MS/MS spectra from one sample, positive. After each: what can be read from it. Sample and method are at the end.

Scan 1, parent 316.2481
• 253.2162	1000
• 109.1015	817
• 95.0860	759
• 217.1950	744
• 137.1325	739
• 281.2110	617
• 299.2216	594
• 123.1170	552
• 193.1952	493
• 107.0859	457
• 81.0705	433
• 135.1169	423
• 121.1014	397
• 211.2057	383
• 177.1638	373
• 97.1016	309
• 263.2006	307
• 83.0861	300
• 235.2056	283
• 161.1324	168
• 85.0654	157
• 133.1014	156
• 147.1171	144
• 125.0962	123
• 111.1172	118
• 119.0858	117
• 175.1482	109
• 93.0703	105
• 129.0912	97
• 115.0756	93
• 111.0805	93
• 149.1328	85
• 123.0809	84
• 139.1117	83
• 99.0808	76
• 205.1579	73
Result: Likely formula C17H30O4 ([M+NH4]+, ion C17H34NO4+). Confidence 0.99. RT 9.4 min.
Peak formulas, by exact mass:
81.0705 C6H9+
83.0861 C6H11+
85.0654 C5H9O+
93.0703 C7H9+
95.0860 C7H11+
97.1016 C7H13+
99.0808 C6H11O+
107.0859 C8H11+
109.1015 C8H13+
111.0805 C7H11O+
111.1172 C8H15+
115.0756 C6H11O2+
119.0858 C9H11+
121.1014 C9H13+
123.0809 C8H11O+
123.1170 C9H15+
125.0962 C8H13O+
129.0912 C7H13O2+
133.1014 C10H13+
135.1169 C10H15+
137.1325 C10H17+
139.1117 C9H15O+
147.1171 C11H15+
149.1328 C11H17+
161.1324 C12H17+
193.1952 C14H25+
211.2057 C14H27O+
217.1950 C16H25+ (CH9NO4 lost)
235.2056 C16H27O+ (CH7NO3 lost)
253.2162 C16H29O2+ (CH5NO2 lost)
263.2006 C17H27O2+ (2 H2O + NH3 lost)
281.2110 C17H29O3+ (H2O + NH3 lost)
299.2216 C17H31O4+ (NH3 lost)

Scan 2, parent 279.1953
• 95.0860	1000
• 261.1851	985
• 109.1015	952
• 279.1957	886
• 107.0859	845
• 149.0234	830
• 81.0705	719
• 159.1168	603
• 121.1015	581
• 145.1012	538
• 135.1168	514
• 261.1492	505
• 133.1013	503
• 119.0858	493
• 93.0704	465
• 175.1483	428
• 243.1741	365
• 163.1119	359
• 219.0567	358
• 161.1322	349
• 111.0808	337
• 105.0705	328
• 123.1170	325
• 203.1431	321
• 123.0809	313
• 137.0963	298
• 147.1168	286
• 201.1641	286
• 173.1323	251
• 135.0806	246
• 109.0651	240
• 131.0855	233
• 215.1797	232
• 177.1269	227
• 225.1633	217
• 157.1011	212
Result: The ion is C17H27O3+. Confidence 0.99. RT 9.4 min.
Peak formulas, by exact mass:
81.0705 C6H9+
93.0704 C7H9+
95.0860 C7H11+
105.0705 C8H9+
107.0859 C8H11+
109.0651 C7H9O+
109.1015 C8H13+
111.0808 C7H11O+
119.0858 C9H11+
121.1015 C9H13+
123.0809 C8H11O+
123.1170 C9H15+
131.0855 C10H11+
133.1013 C10H13+
135.0806 C9H11O+
135.1168 C10H15+
137.0963 C9H13O+
145.1012 C11H13+
147.1168 C11H15+
159.1168 C12H15+
161.1322 C12H17+
163.1119 C11H15O+
173.1323 C13H17+
175.1483 C13H19+
177.1269 C12H17O+
201.1641 C15H21+ (C2H6O3 lost)
203.1431 C14H19O+ (C3H8O2 lost)
215.1797 C16H23+ (CH2O2 + H2O lost)
225.1633 C17H21+ (3 H2O lost)
243.1741 C17H23O+ (2 H2O lost)
261.1851 C17H25O2+ (H2O lost)
279.1957 C17H27O3+ precursor

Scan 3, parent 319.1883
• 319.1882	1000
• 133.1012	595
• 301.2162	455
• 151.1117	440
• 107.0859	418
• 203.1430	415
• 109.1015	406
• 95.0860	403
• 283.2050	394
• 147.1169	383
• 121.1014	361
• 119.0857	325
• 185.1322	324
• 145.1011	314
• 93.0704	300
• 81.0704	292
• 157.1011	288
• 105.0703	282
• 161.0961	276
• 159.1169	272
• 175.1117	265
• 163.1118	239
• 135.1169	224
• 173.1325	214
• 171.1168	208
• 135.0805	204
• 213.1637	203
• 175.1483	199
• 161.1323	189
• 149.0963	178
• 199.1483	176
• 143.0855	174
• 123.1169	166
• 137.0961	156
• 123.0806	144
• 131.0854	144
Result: The ion is C17H28NaO4+. Another ion of the same compound would help confirm this. Confidence 0.95. RT 9.4 min.
Peak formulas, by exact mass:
81.0704 C6H9+
93.0704 C7H9+
95.0860 C7H11+
105.0703 C8H9+
107.0859 C8H11+
109.1015 C8H13+
119.0857 C9H11+
121.1014 C9H13+
123.0806 C8H11O+
123.1169 C9H15+
131.0854 C10H11+
133.1012 C10H13+
135.0805 C9H11O+
135.1169 C10H15+
137.0961 C9H13O+
143.0855 C11H11+
145.1011 C11H13+
147.1169 C11H15+
149.0963 C10H13O+
151.1117 C10H15O+
157.1011 C12H13+
159.1169 C12H15+
161.0961 C11H13O+
161.1323 C12H17+
163.1118 C11H15O+
171.1168 C13H15+
173.1325 C13H17+
175.1117 C12H15O+
175.1483 C13H19+
185.1322 C14H17+
199.1483 C15H19+
203.1430 C14H19O+
213.1637 C16H21+
319.1882 C17H28NaO4+ precursor

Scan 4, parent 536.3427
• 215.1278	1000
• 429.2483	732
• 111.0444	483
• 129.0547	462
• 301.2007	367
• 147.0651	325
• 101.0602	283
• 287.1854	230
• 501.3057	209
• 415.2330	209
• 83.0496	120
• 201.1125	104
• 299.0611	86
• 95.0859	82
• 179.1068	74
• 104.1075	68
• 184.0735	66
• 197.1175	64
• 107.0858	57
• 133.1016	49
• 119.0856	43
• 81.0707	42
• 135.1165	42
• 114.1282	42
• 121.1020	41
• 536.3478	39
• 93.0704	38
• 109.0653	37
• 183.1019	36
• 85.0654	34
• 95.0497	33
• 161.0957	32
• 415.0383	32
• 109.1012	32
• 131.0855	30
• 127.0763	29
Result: Likely formula C26H46O10 ([M+NH4]+, ion C26H50NO10+). Confidence 0.95. RT 9.4 min.
Peak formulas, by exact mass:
81.0707 C6H9+
83.0496 C5H7O+
95.0859 C7H11+
101.0602 C5H9O2+
107.0858 C8H11+
111.0444 C6H7O2+
119.0856 C9H11+
121.1020 C9H13+
129.0547 C6H9O3+
133.1016 C10H13+
135.1165 C10H15+
147.0651 C6H11O4+
179.1068 C11H15O2+
197.1175 C11H17O3+
201.1125 C10H17O4+
215.1278 C11H19O4+
287.1854 C15H27O5+
301.2007 C16H29O5+
501.3057 C26H45O9+ (H2O + NH3 lost)
536.3478 C26H50NO10+ precursor

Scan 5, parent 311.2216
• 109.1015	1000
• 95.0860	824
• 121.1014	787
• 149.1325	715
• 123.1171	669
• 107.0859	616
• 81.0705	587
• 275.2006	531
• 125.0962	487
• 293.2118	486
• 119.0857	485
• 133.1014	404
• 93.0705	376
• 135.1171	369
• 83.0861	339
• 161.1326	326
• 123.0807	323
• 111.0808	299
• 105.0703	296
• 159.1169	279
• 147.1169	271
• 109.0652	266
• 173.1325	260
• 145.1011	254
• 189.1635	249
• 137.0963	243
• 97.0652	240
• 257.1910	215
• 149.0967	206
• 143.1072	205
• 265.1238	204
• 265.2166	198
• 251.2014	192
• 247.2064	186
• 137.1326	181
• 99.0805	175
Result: The ion is C18H31O4+. Confidence 1.00. RT 9.5 min.
Peak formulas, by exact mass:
81.0705 C6H9+
83.0861 C6H11+
93.0705 C7H9+
95.0860 C7H11+
97.0652 C6H9O+
99.0805 C6H11O+
105.0703 C8H9+
107.0859 C8H11+
109.0652 C7H9O+
109.1015 C8H13+
111.0808 C7H11O+
119.0857 C9H11+
121.1014 C9H13+
123.0807 C8H11O+
123.1171 C9H15+
125.0962 C8H13O+
133.1014 C10H13+
135.1171 C10H15+
137.0963 C9H13O+
137.1326 C10H17+
143.1072 C8H15O2+
145.1011 C11H13+
147.1169 C11H15+
149.0967 C10H13O+
149.1325 C11H17+
159.1169 C12H15+
161.1326 C12H17+
189.1635 C14H21+
247.2064 C17H27O+ (CH2O2 + H2O lost)
251.2014 C16H27O2+ (C2H4O2 lost)
257.1910 C18H25O+ (3 H2O lost)
265.2166 C17H29O2+ (CH2O2 lost)
275.2006 C18H27O2+ (2 H2O lost)
293.2118 C18H29O3+ (H2O lost)

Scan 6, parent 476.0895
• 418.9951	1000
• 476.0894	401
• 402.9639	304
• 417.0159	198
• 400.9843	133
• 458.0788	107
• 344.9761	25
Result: No annotation. RT 9.5 min.

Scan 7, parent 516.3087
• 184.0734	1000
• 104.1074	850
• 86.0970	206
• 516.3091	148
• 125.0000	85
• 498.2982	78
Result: [M+H]+ of LPC 18:4, C26H46NO7P (rule-based lipid annotation). RT 9.5 min.
Peak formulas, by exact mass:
86.0970 C5H12N+
104.1074 C5H14NO+
125.0000 C2H6O4P+
184.0734 C5H15NO4P+
498.2982 C26H45NO6P+ (H2O lost)
516.3091 C26H47NO7P+ precursor

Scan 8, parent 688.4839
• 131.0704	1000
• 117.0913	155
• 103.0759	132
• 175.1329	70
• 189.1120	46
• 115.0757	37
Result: Likely formula C33H66O13 ([M+NH4]+, ion C33H70NO13+). Confidence 0.98. RT 9.6 min.
Ranked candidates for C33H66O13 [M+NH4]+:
0.12 CC(O)COC(C)COC(C)COC(C)COC(C)COC(C)COC(C)COC(C)COC(C)COC(C)COC(C)C(=O)O (in silico)
0.06 CC(O)COC(C)COC(C)COC(C)COC(C)COC(C)COC(C)COC(C)COC(C)COC(C)COCCC(=O)O
0.82 other
Peak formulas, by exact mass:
103.0759 C5H11O2+
117.0913 C6H13O2+
131.0704 C6H11O3+
175.1329 C9H19O3+
189.1120 C9H17O4+

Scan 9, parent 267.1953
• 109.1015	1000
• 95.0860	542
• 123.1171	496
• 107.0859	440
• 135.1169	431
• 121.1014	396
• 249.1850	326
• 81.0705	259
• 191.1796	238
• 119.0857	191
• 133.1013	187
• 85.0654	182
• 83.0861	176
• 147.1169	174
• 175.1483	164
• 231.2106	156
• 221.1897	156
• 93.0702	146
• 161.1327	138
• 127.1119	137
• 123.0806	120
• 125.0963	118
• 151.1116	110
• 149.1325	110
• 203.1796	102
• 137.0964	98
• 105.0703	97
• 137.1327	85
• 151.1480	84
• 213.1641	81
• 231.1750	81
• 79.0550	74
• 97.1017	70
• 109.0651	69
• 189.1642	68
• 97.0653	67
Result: The ion is C16H27O3+. Confidence 1.00. RT 9.6 min.
Peak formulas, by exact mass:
79.0550 C6H7+
81.0705 C6H9+
83.0861 C6H11+
85.0654 C5H9O+
93.0702 C7H9+
95.0860 C7H11+
97.0653 C6H9O+
97.1017 C7H13+
105.0703 C8H9+
107.0859 C8H11+
109.0651 C7H9O+
109.1015 C8H13+
119.0857 C9H11+
121.1014 C9H13+
123.0806 C8H11O+
123.1171 C9H15+
125.0963 C8H13O+
127.1119 C8H15O+
133.1013 C10H13+
135.1169 C10H15+
137.0964 C9H13O+
137.1327 C10H17+
147.1169 C11H15+
149.1325 C11H17+
151.1116 C10H15O+
151.1480 C11H19+
161.1327 C12H17+
175.1483 C13H19+ (C3H8O3 lost)
189.1642 C14H21+ (C2H6O3 lost)
191.1796 C14H23+ (C2H4O3 lost)
203.1796 C15H23+ (CH2O2 + H2O lost)
213.1641 C16H21+ (3 H2O lost)
221.1897 C15H25O+ (CH2O2 lost)
231.1750 C16H23O+ (2 H2O lost)
249.1850 C16H25O2+ (H2O lost)

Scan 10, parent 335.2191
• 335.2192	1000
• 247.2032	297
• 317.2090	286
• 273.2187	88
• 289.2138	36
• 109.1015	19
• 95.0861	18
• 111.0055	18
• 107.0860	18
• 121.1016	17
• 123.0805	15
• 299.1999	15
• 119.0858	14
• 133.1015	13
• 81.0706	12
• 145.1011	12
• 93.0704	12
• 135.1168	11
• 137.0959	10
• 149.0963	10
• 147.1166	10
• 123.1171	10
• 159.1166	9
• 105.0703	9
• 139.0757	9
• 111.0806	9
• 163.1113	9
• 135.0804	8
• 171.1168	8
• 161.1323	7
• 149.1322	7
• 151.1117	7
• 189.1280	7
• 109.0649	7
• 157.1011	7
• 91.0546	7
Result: Likely formula C18H32O4 ([M+Na]+, ion C18H32NaO4+). Confidence 0.94. RT 9.6 min.
Peak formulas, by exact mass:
81.0706 C6H9+
95.0861 C7H11+
107.0860 C8H11+
109.1015 C8H13+
111.0055 C3H4NaO3+
119.0858 C9H11+
121.1016 C9H13+
123.0805 C8H11O+
133.1015 C10H13+
145.1011 C11H13+
247.2032 C15H28NaO+ (C3H4O3 lost)
273.2187 C17H30NaO+ (CH2O3 lost)
289.2138 C17H30NaO2+ (CH2O2 lost)
317.2090 C18H30NaO3+ (H2O lost)
335.2192 C18H32NaO4+ precursor

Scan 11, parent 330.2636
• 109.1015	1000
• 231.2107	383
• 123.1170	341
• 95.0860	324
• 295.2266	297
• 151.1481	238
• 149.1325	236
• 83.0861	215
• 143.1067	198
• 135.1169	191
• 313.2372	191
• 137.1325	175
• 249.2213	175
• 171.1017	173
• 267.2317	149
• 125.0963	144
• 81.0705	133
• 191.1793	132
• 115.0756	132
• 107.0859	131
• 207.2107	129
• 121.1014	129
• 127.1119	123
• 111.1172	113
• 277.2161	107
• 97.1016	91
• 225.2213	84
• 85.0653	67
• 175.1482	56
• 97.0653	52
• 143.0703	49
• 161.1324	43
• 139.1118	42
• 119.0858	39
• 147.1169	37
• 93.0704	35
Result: Level 3: related to the [M+NH4]+ ion of Nephrosteranic acid, CCCCCCCCCCCC1OC(=O)C(C)C1C(=O)O, with +CH2 (+14.0157 Da). That gives C18H32O4 ([M+NH4]+). Treat the relationship as a lead only. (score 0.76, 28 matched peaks). RT 9.6 min.
Peak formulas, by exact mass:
81.0705 C6H9+
83.0861 C6H11+
93.0704 C7H9+
95.0860 C7H11+
97.1016 C7H13+
107.0859 C8H11+
109.1015 C8H13+
111.1172 C8H15+
119.0858 C9H11+
121.1014 C9H13+
123.1170 C9H15+
135.1169 C10H15+
137.1325 C10H17+
147.1169 C11H15+
149.1325 C11H17+
151.1481 C11H19+
161.1324 C12H17+
175.1482 C13H19+
207.2107 C15H27+
231.2107 C17H27+ (CH9NO4 lost)
249.2213 C17H29O+ (CH7NO3 lost)
267.2317 C17H31O2+ (CH5NO2 lost)
277.2161 C18H29O2+ (2 H2O + NH3 lost)
295.2266 C18H31O3+ (H2O + NH3 lost)
313.2372 C18H33O4+ (NH3 lost)

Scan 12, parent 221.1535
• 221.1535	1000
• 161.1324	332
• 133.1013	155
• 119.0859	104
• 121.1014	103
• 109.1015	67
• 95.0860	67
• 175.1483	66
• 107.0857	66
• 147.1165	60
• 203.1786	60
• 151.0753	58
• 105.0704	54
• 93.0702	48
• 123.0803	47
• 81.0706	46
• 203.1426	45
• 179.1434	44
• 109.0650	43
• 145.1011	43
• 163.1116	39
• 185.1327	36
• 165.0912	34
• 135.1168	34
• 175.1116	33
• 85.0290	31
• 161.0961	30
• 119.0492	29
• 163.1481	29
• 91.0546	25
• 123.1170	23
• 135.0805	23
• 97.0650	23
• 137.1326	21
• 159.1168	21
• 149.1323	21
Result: The ion is C14H21O2+. Confidence 1.00. RT 9.6 min.
Peak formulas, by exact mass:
81.0706 C6H9+
85.0290 C4H5O2+
91.0546 C7H7+
93.0702 C7H9+
95.0860 C7H11+
97.0650 C6H9O+
105.0704 C8H9+
107.0857 C8H11+
109.0650 C7H9O+
109.1015 C8H13+
119.0492 C8H7O+
119.0859 C9H11+
121.1014 C9H13+
123.0803 C8H11O+ (C6H10O lost)
123.1170 C9H15+ (C5H6O2 lost)
133.1013 C10H13+ (C4H8O2 lost)
135.0805 C9H11O+ (C5H10O lost)
135.1168 C10H15+ (C4H6O2 lost)
137.1326 C10H17+ (C4H4O2 lost)
145.1011 C11H13+ (C3H8O2 lost)
147.1165 C11H15+ (C3H6O2 lost)
149.1323 C11H17+ (C3H4O2 lost)
151.0753 C9H11O2+ (C5H10 lost)
159.1168 C12H15+ (C2H6O2 lost)
161.0961 C11H13O+ (C3H8O lost)
161.1324 C12H17+ (C2H4O2 lost)
163.1116 C11H15O+ (C3H6O lost)
163.1481 C12H19+ (C2H2O2 lost)
165.0912 C10H13O2+ (C4H8 lost)
175.1116 C12H15O+ (C2H6O lost)
175.1483 C13H19+ (CH2O2 lost)
179.1434 C12H19O+ (C2H2O lost)
185.1327 C14H17+ (2 H2O lost)
203.1426 C14H19O+ (H2O lost)
221.1535 C14H21O2+ precursor

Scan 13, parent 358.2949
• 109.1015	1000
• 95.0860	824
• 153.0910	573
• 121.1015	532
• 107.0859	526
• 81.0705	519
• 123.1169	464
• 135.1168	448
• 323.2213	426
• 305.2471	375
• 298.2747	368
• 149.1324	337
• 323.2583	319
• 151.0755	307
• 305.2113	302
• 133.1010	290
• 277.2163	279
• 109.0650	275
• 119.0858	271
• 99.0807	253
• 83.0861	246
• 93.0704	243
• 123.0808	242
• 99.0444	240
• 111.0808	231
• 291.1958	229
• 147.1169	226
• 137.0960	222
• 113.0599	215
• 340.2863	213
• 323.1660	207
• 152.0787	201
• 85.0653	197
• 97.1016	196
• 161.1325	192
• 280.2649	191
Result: The ion is C20H40NO4+. Confidence 0.99. RT 9.7 min.
Peak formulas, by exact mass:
81.0705 C6H9+
83.0861 C6H11+
85.0653 C5H9O+
93.0704 C7H9+
95.0860 C7H11+
97.1016 C7H13+
99.0444 C5H7O2+
99.0807 C6H11O+
107.0859 C8H11+
109.0650 C7H9O+
109.1015 C8H13+
111.0808 C7H11O+
113.0599 C6H9O2+
119.0858 C9H11+
121.1015 C9H13+
123.0808 C8H11O+
123.1169 C9H15+
133.1010 C10H13+
135.1168 C10H15+
137.0960 C9H13O+
147.1169 C11H15+
149.1324 C11H17+
151.0755 C9H11O2+
153.0910 C9H13O2+
161.1325 C12H17+
277.2163 C18H29O2+ (C2H11NO2 lost)
280.2649 C18H34NO+ (C2H6O3 lost)
298.2747 C18H36NO2+ (C2H4O2 lost)
305.2471 C20H33O2+ (2 H2O + NH3 lost)
323.2583 C20H35O3+ (H2O + NH3 lost)
340.2863 C20H38NO3+ (H2O lost)

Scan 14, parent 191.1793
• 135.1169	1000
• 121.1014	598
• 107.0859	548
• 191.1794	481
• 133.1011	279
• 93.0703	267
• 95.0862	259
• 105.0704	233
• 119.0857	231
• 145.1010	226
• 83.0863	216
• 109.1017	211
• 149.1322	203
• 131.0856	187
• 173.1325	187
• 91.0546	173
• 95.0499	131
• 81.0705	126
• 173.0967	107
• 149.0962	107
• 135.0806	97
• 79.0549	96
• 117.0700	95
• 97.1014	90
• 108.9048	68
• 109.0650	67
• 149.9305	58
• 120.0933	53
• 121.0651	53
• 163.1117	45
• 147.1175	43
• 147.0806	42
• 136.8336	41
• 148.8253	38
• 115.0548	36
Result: The ion is C14H23+. Confidence 1.00. RT 9.7 min.
Peak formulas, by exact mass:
79.0549 C6H7+
81.0705 C6H9+
83.0863 C6H11+
91.0546 C7H7+
93.0703 C7H9+ (C7H14 lost)
95.0862 C7H11+ (C7H12 lost)
97.1014 C7H13+ (C7H10 lost)
105.0704 C8H9+ (C6H14 lost)
107.0859 C8H11+ (C6H12 lost)
109.1017 C8H13+ (C6H10 lost)
119.0857 C9H11+ (C5H12 lost)
121.1014 C9H13+ (C5H10 lost)
133.1011 C10H13+ (C4H10 lost)
135.1169 C10H15+ (C4H8 lost)
147.1175 C11H15+ (C3H8 lost)
149.1322 C11H17+ (C3H6 lost)
191.1794 C14H23+ precursor

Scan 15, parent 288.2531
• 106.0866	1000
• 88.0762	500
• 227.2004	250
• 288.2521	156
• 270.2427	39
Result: [M+H]+ of C16H33NO3: Lauryl diethanolamide, CCCCCCCCCCCC(=O)N(CCO)CCO, or an isomer much like it. Confidence 0.99. RT 9.7 min.
Peak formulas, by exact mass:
88.0762 C4H10NO+
106.0866 C4H12NO2+
227.2004 C14H27O2+ (C2H7NO lost)
288.2521 C16H34NO3+ precursor

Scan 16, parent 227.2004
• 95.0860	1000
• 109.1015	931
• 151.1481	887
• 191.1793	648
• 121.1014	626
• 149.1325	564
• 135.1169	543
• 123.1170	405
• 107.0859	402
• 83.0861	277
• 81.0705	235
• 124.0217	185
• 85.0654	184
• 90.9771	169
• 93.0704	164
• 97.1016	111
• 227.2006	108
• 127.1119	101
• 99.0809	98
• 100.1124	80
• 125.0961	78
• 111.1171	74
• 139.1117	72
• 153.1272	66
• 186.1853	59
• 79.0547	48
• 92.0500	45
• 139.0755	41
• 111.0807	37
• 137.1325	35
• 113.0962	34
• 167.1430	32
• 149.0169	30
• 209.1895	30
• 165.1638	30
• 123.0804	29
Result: The ion is C14H27O2+. Confidence 1.00. RT 9.7 min.
Peak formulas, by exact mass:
79.0547 C6H7+
81.0705 C6H9+
83.0861 C6H11+
85.0654 C5H9O+
93.0704 C7H9+
95.0860 C7H11+
97.1016 C7H13+
99.0809 C6H11O+
107.0859 C8H11+
109.1015 C8H13+
111.1171 C8H15+
121.1014 C9H13+
123.1170 C9H15+
125.0961 C8H13O+
127.1119 C8H15O+
139.1117 C9H15O+ (C5H12O lost)
149.1325 C11H17+ (C3H10O2 lost)
151.1481 C11H19+ (C3H8O2 lost)
153.1272 C10H17O+ (C4H10O lost)
191.1793 C14H23+ (2 H2O lost)
227.2006 C14H27O2+ precursor

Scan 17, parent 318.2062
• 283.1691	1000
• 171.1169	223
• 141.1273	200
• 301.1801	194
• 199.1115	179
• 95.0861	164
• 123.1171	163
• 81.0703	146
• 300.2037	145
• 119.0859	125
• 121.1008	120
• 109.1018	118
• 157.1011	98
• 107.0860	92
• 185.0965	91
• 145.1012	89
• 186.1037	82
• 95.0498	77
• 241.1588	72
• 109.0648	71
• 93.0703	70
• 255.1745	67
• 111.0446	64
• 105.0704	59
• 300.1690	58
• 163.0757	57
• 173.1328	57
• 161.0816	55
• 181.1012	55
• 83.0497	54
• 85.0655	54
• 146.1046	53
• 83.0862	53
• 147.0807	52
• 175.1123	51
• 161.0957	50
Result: The ion is C19H28NO3+. Confidence 1.00. RT 9.7 min.
Peak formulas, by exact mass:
81.0703 C6H9+
83.0497 C5H7O+
83.0862 C6H11+
85.0655 C5H9O+
93.0703 C7H9+
95.0498 C6H7O+
95.0861 C7H11+
105.0704 C8H9+
107.0860 C8H11+
109.0648 C7H9O+
109.1018 C8H13+
111.0446 C6H7O2+
119.0859 C9H11+
121.1008 C9H13+
123.1171 C9H15+
141.1273 C9H17O+
145.1012 C11H13+
147.0807 C10H11O+
157.1011 C12H13+
161.0957 C11H13O+
163.0757 C10H11O2+
171.1169 C13H15+
173.1328 C13H17+
175.1123 C12H15O+
185.0965 C13H13O+
199.1115 C14H15O+
241.1588 C17H21O+ (C2H7NO2 lost)
255.1745 C18H23O+ (CH5NO2 lost)
283.1691 C19H23O2+ (H2O + NH3 lost)
301.1801 C19H25O3+ (NH3 lost)

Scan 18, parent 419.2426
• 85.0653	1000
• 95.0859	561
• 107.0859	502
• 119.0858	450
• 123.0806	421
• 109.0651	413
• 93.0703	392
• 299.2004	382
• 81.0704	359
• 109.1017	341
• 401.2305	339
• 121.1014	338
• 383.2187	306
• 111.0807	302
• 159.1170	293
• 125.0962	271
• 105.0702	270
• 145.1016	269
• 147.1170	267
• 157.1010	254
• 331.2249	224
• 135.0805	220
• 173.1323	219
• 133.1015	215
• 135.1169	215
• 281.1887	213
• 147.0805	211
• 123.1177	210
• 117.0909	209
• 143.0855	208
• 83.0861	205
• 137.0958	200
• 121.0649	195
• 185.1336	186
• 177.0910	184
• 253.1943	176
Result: The ion is C24H35O6+. Confidence 0.97. RT 9.8 min.
Peak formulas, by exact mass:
81.0704 C6H9+
83.0861 C6H11+
85.0653 C5H9O+
93.0703 C7H9+
95.0859 C7H11+
105.0702 C8H9+
107.0859 C8H11+
109.0651 C7H9O+
109.1017 C8H13+
111.0807 C7H11O+
117.0909 C6H13O2+
119.0858 C9H11+
121.0649 C8H9O+
121.1014 C9H13+
123.0806 C8H11O+
123.1177 C9H15+
125.0962 C8H13O+
133.1015 C10H13+
135.0805 C9H11O+
135.1169 C10H15+
137.0958 C9H13O+
143.0855 C11H11+
145.1016 C11H13+
147.0805 C10H11O+
147.1170 C11H15+
157.1010 C12H13+
159.1170 C12H15+
173.1323 C13H17+
177.0910 C11H13O2+
185.1336 C14H17+
299.2004 C20H27O2+

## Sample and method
Source given for the study: environmental samples
Mass spectrometer: Q Exactive
Run details: method: C18 reverse phase, Q Exactive; setting: nearshore; extract: solid phase extraction (PPL), methanol elution; material: seawater dissolved organic matter; depth (m): 15
Data set: DOM samples from Aruba 2019
